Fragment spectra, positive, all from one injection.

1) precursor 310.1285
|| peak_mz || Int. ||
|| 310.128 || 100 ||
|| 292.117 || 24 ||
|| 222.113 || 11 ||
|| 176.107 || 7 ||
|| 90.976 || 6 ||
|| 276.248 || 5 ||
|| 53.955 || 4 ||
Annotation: Ion formula probably C15H20NO6+. Estimated probability 0.82. Retention 122 s.
Peak assignments: 310.128 C15H20NO6+ precursor | 292.117 C15H18NO5+ loss of H2O | 222.113 C12H16NO3+ loss of C3H4O3 | 176.107 C11H14NO+

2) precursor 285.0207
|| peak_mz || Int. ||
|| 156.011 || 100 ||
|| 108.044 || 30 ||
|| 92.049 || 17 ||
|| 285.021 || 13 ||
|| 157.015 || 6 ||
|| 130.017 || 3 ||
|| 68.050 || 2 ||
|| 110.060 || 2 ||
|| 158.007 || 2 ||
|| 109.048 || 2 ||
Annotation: [M+H]+, C10H9ClN4O2S, Nc1ccc(S(=O)(=O)Nc2ccc(Cl)nn2)cc1, Sulfachloropyridazine [level 2] The spectrum does not separate it from Sulfaclozine (Nc1ccc(S(=O)(=O)Nc2cncc(Cl)n2)cc1). Retention 170 s.
Peak assignments: 285.021 C10H10ClN4O2S+ precursor | 156.011 C6H6NO2S+ | 130.017 C4H5ClN3+ | 110.060 C6H8NO+ | 108.044 C6H6NO+ | 92.049 C6H6N+

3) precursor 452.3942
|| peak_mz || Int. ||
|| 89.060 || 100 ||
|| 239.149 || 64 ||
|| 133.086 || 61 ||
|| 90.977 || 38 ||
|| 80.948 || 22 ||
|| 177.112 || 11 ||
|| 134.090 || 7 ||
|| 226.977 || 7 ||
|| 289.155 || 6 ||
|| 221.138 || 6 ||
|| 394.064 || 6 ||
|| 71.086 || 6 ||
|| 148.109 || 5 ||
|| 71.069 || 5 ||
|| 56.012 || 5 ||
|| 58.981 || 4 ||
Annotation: Ion C24H54NO6+, likely [M+NH4]+ of C24H50O6; structure open. Estimated probability 0.93. Retention 415 s.
Peak assignments: 239.149 C10H23O6+ | 71.086 C5H11+
Ranked candidates for C24H50O6 [M+NH4]+: CCCCCCCCCCCCCCOCCOCCOCCOCCOCCO 44% | other 56%

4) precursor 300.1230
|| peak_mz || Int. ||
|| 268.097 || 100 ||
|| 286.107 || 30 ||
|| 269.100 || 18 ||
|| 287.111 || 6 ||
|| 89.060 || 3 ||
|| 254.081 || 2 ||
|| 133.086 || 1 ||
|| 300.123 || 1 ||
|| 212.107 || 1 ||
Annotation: Ion C17H18NO4+, likely [M+H]+ of C17H17NO4; structure open. Estimated probability 0.98. Retention 263 s.
Peak assignments: 300.123 C17H18NO4+ precursor | 286.107 C16H16NO4+ loss of CH2 | 268.097 C16H14NO3+ loss of CH4O
Ranked candidates for C17H17NO4 [M+H]+: COC(=O)c1cc2cc3c4c(c2oc1=O)CCCN4CCC3 (in silico) 20% | other 80%

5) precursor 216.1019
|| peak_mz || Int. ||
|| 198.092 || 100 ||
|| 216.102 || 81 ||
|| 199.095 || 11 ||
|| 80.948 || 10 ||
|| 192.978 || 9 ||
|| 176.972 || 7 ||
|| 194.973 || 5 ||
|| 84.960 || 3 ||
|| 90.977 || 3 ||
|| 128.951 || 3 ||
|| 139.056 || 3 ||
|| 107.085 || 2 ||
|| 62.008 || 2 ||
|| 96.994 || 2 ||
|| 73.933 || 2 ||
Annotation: Ion C13H14NO2+, likely [M+H]+ of C13H13NO2; structure open. Estimated probability 0.93. Retention 48 s.
Peak assignments: 216.102 C13H14NO2+ precursor | 198.092 C13H12NO+ loss of H2O

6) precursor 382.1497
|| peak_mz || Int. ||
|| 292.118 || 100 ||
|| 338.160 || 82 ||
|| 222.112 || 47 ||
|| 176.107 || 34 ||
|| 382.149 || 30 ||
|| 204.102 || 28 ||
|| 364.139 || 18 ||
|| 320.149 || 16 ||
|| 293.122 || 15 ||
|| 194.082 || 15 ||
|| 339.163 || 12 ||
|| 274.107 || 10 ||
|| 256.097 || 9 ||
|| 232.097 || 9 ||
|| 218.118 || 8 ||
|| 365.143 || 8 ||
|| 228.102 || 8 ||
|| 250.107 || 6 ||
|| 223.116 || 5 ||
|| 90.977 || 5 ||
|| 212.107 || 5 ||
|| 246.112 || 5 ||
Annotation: Ion formula C18H24NO8+; adduct and structure open. Estimated probability 0.92. Retention 176 s.
Peak assignments: 382.149 C18H24NO8+ precursor | 364.139 C18H22NO7+ loss of H2O | 338.160 C17H24NO6+ loss of CO2 | 320.149 C17H22NO5+ loss of CH2O3 | 292.118 C15H18NO5+ loss of C3H6O3 | 274.107 C15H16NO4+ | 256.097 C15H14NO3+ | 250.107 C13H16NO4+ | 246.112 C14H16NO3+ | 232.097 C13H14NO3+ | 228.102 C14H14NO2+ | 222.112 C12H16NO3+ | 218.118 C13H16NO2+ | 212.107 C14H14NO+ | 204.102 C12H14NO2+ | 194.082 C10H12NO3+ | 176.107 C11H14NO+

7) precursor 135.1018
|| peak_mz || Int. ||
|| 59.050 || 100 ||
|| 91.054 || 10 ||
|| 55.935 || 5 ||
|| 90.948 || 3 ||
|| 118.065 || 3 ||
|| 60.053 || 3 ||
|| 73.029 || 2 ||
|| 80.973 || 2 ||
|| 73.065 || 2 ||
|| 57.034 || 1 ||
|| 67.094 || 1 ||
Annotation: Ion C6H15O3+, likely [M+H]+ of C6H14O3; structure open. Estimated probability 0.99. Retention 40 s.
Peak assignments: 59.050 C3H7O+ loss of C3H8O2
Ranked candidates for C6H14O3 [M+H]+: Diglyme, COCCOCCOC 44% | poly(propylene glycol) macromolecule, CC(O)COC(C)CO 4% | other 52%

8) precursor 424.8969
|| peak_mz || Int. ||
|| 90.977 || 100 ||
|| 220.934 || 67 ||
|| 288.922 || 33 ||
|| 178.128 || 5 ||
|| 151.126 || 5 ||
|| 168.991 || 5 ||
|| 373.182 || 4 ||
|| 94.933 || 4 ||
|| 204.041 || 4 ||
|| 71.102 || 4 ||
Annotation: No annotation. Retention 201 s.

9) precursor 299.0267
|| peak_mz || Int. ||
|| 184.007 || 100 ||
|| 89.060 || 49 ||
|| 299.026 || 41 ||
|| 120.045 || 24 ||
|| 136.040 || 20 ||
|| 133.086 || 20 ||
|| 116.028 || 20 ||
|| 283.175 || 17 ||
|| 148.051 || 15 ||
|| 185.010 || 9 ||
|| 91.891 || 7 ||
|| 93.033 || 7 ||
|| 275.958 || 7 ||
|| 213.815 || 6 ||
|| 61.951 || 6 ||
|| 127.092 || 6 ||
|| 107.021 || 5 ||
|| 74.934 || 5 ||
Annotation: Ion C10H11N4O3S2+, likely [M+H]+ of C10H10N4O3S2; structure open. Estimated probability 0.98. Retention 164 s.
Peak assignments: 299.026 C10H11N4O3S2+ precursor | 184.007 C7H6NO3S+ | 148.051 C7H6N3O+ | 136.040 C7H6NO2+ | 120.045 C7H6NO+ | 116.028 C3H6N3S+ | 93.033 C6H5O+
Ranked candidates for C10H10N4O3S2 [M+H]+: Cc1nnc(NS(=O)(=O)c2ccc(NC=O)cc2)s1 (in silico) 16% | CN(c1nncs1)S(=O)(=O)c1ccc(NC=O)cc1 (in silico) 4% | other 80%

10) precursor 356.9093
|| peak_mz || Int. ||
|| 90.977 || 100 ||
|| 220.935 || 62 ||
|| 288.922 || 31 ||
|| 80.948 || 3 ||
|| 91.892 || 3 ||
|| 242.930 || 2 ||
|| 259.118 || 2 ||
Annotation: Unknown. Retention 237 s.

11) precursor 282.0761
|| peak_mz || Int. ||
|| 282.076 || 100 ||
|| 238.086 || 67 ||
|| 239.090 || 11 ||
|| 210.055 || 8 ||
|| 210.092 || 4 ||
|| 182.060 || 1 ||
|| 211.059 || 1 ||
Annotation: Ion C16H12NO4+, likely [M+H]+ of C16H11NO4; structure open. Estimated probability 0.82. Retention 35 s.
Peak assignments: 282.076 C16H12NO4+ precursor | 238.086 C15H12NO2+ loss of CO2 | 210.092 C14H12NO+ loss of C2O3 | 210.055 C13H8NO2+ loss of C3H4O2

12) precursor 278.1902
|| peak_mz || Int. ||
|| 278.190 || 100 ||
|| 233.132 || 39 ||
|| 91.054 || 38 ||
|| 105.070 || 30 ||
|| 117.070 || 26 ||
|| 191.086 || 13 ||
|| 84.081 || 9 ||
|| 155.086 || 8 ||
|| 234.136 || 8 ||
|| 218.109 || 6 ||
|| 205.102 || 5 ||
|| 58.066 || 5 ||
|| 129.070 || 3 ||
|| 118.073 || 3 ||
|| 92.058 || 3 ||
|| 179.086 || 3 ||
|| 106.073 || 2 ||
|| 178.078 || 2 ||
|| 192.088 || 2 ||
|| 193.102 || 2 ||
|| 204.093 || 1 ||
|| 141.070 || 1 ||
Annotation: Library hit: Amitriptyline; C20H23N; [M+H]+; CN(C)CCC=C1c2ccccc2CCc2ccccc21. Retention 228 s.
Peak assignments: 278.190 C20H24N+ precursor | 233.132 C18H17+ loss of C2H7N | 218.109 C17H14+• | 205.102 C16H13+ (piece *C=C1c2ccccc2CCc2ccccc21) | 193.102 C15H13+ loss of C5H11N | 191.086 C15H11+ loss of C5H13N | 179.086 C14H11+ loss of C6H13N | 155.086 C12H11+ | 141.070 C11H9+ | 129.070 C10H9+ | 117.070 C9H9+ | 105.070 C8H9+ | 91.054 C7H7+ benzyl/tropylium | 84.081 C5H10N+ | 58.066 C3H8N+ dimethyliminium

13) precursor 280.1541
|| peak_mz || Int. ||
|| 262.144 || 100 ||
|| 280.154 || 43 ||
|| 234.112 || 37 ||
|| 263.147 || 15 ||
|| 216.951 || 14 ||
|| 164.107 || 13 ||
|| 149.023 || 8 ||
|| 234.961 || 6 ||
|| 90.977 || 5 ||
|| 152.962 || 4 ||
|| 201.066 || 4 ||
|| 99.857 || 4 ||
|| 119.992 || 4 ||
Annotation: Ion formula C15H22NO4+; adduct and structure open. Estimated probability 1.00. Retention 104 s.
Peak assignments: 280.154 C15H22NO4+ precursor | 262.144 C15H20NO3+ loss of H2O | 234.112 C13H16NO3+ loss of C2H6O | 164.107 C10H14NO+ | 149.023 C8H5O3+

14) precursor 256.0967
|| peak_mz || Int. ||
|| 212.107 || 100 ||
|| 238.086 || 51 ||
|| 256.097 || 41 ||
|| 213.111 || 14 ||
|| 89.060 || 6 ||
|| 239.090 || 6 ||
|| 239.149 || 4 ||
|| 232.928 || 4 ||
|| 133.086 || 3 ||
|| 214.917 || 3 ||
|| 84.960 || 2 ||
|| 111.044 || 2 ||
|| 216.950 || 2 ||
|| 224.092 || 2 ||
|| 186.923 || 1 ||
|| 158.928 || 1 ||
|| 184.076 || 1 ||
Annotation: Ion C15H14NO3+, likely [M+H]+ of C15H13NO3; structure open. Estimated probability 0.97. Retention 130 s.
Peak assignments: 256.097 C15H14NO3+ precursor | 238.086 C15H12NO2+ loss of H2O | 212.107 C14H14NO+ loss of CO2

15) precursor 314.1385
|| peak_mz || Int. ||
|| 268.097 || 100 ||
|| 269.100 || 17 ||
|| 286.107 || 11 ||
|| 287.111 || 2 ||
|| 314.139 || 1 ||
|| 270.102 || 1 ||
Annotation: C18H19NO4, seen as [M+H]+; assigned to Coumarin 314, CCOC(=O)c1cc2cc3c4c(c2oc1=O)CCCN4CCC3. Likely class: Coumarins and derivatives. Estimated probability 0.96. Retention 282 s.
Peak assignments: 314.139 C18H20NO4+ precursor | 286.107 C16H16NO4+ loss of C2H4 | 268.097 C16H14NO3+ loss of C2H6O
Ranked candidates for C18H19NO4 [M+H]+: Coumarin 314, CCOC(=O)c1cc2cc3c4c(c2oc1=O)CCCN4CCC3 96% | other 4%

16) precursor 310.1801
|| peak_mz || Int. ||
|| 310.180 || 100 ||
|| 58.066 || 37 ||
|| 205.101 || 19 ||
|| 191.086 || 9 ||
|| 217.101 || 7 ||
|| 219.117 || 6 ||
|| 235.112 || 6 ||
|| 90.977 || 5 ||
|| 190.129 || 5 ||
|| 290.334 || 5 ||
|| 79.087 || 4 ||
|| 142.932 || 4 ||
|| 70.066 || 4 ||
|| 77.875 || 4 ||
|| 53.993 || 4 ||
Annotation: Ion formula C20H24NO2+; adduct and structure open. Estimated probability 1.00. Retention 182 s.
Peak assignments: 310.180 C20H24NO2+ precursor | 235.112 C17H15O+ loss of C3H9NO | 219.117 C17H15+ loss of C3H9NO2 | 217.101 C17H13+ loss of C3H11NO2 | 205.101 C16H13+ | 191.086 C15H11+ | 70.066 C4H8N+ | 58.066 C3H8N+

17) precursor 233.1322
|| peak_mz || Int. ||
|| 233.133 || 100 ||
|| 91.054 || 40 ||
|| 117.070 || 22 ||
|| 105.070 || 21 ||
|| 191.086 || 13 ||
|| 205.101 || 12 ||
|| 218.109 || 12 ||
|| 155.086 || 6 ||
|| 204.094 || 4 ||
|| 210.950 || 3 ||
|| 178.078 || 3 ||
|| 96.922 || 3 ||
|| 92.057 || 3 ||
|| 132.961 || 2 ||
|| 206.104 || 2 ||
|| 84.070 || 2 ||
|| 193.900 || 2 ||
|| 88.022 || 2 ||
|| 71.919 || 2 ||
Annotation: Ion formula C18H17+; adduct and structure open. Estimated probability 1.00. Retention 228 s.
Peak assignments: 233.133 C18H17+ precursor | 218.109 C17H14+• | 205.101 C16H13+ loss of C2H4 | 204.094 C16H12+• | 191.086 C15H11+ loss of C3H6 | 155.086 C12H11+ loss of C6H6 | 117.070 C9H9+ | 105.070 C8H9+ | 91.054 C7H7+

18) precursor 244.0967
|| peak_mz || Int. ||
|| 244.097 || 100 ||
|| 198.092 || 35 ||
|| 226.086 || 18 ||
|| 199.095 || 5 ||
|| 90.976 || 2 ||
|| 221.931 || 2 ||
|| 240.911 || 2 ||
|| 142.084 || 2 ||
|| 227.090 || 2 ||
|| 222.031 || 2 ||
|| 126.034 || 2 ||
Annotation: Ion C14H14NO3+, likely [M+H]+ of C14H13NO3; structure open. Estimated probability 0.97. Retention 53 s.
Peak assignments: 244.097 C14H14NO3+ precursor | 226.086 C14H12NO2+ loss of H2O | 198.092 C13H12NO+ loss of CH2O2

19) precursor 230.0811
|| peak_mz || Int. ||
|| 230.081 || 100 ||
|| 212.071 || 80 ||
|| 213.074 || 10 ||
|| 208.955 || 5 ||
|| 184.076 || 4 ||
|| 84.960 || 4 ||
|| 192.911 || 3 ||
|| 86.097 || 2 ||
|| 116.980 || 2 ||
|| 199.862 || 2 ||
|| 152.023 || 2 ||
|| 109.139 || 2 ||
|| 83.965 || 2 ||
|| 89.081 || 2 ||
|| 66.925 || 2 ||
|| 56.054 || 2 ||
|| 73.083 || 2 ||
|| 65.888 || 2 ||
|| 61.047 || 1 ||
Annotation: Ion C13H12NO3+, likely [M+H]+ of C13H11NO3; structure open. Estimated probability 0.96. Retention 111 s.
Peak assignments: 230.081 C13H12NO3+ precursor | 212.071 C13H10NO2+ loss of H2O | 184.076 C12H10NO+ loss of CH2O2

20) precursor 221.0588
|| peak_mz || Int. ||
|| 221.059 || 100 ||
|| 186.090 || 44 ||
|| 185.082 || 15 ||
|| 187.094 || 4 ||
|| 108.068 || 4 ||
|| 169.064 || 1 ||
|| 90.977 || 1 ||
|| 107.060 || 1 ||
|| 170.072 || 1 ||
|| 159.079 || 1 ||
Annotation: Ion C10H10ClN4+, likely [M+H]+ of C10H9ClN4; structure open. Estimated probability 0.98. Retention 59 s.
Peak assignments: 221.059 C10H10ClN4+ precursor | 186.090 C10H10N4+• | 185.082 C10H9N4+ loss of HCl
Ranked candidates for C10H9ClN4 [M+H]+: 4-N-(6-chloropyridazin-3-yl)benzene-1,4-diamine, Nc1ccc(Nc2ccc(Cl)nn2)cc1 26% | 4-N-(5-chloropyrimidin-2-yl)benzene-1,4-diamine, Nc1ccc(Nc2ncc(Cl)cn2)cc1 4% | Nc1ccc(Nc2nccc(Cl)n2)cc1 (in silico) 3% | other 67%

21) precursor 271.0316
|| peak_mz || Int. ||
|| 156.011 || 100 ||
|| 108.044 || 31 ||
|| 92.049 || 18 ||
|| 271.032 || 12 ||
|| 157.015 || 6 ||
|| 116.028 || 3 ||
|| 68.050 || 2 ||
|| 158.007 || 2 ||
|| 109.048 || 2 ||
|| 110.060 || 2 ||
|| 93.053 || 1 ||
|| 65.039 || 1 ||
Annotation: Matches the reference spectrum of sulfamethizole. Formula C9H10N4O2S2, ion [M+H]+, structure Cc1nnc(NS(=O)(=O)c2ccc(N)cc2)s1. Retention 153 s.
Peak assignments: 271.032 C9H11N4O2S2+ precursor | 156.011 C6H6NO2S+ (piece *S(=O)(=O)c1ccc(N)cc1) | 116.028 C3H6N3S+ | 108.044 C6H6NO+ | 92.049 C6H6N+ (piece *c1ccc(N)cc1)

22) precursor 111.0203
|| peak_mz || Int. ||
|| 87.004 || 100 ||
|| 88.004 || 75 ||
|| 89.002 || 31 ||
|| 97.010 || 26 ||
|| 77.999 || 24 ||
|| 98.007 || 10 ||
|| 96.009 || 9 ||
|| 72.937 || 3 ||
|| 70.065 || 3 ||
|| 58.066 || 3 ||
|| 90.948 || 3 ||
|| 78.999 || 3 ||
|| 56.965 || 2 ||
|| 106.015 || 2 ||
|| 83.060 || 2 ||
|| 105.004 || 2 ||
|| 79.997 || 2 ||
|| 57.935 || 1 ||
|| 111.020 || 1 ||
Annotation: No annotation. Retention 362 s.

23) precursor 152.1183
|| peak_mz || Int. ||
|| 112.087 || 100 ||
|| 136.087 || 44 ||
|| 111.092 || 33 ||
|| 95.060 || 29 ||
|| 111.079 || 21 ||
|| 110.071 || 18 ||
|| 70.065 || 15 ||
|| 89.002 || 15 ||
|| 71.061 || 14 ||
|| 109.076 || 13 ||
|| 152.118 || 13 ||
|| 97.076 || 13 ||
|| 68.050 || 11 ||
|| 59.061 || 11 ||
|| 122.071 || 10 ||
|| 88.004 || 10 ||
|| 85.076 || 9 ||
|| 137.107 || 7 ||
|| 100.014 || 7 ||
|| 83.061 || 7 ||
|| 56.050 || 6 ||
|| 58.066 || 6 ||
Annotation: Ion formula C8H14N3+; adduct and structure open. Estimated probability 1.00. Retention 488 s.
Peak assignments: 152.118 C8H14N3+ precursor | 136.087 C7H10N3+ loss of CH4 | 122.071 C6H8N3+ loss of C2H6 | 112.087 C5H10N3+ loss of C3H4 | 111.092 C6H11N2+ loss of C2H3N | 110.071 C5H8N3+ loss of C3H6 | 109.076 C6H9N2+ loss of C2H5N | 97.076 C5H9N2+ loss of C3H5N | 95.060 C5H7N2+ loss of C3H7N | 85.076 C4H9N2+ loss of C4H5N | 83.061 C4H7N2+ loss of C4H7N | 71.061 C3H7N2+ loss of C5H7N | 70.065 C4H8N+ loss of C4H6N2 | 68.050 C4H6N+ loss of C4H8N2 | 59.061 C2H7N2+ loss of C6H7N | 58.066 C3H8N+ loss of C5H6N2 | 56.050 C3H6N+ loss of C5H8N2

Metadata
Mass spectrometer: Q Exactive
Preparation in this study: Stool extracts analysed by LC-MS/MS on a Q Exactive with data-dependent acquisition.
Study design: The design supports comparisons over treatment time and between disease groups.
Run type: pooled QC
Title: Untargeted Metabolomics Samples UCSD
Repository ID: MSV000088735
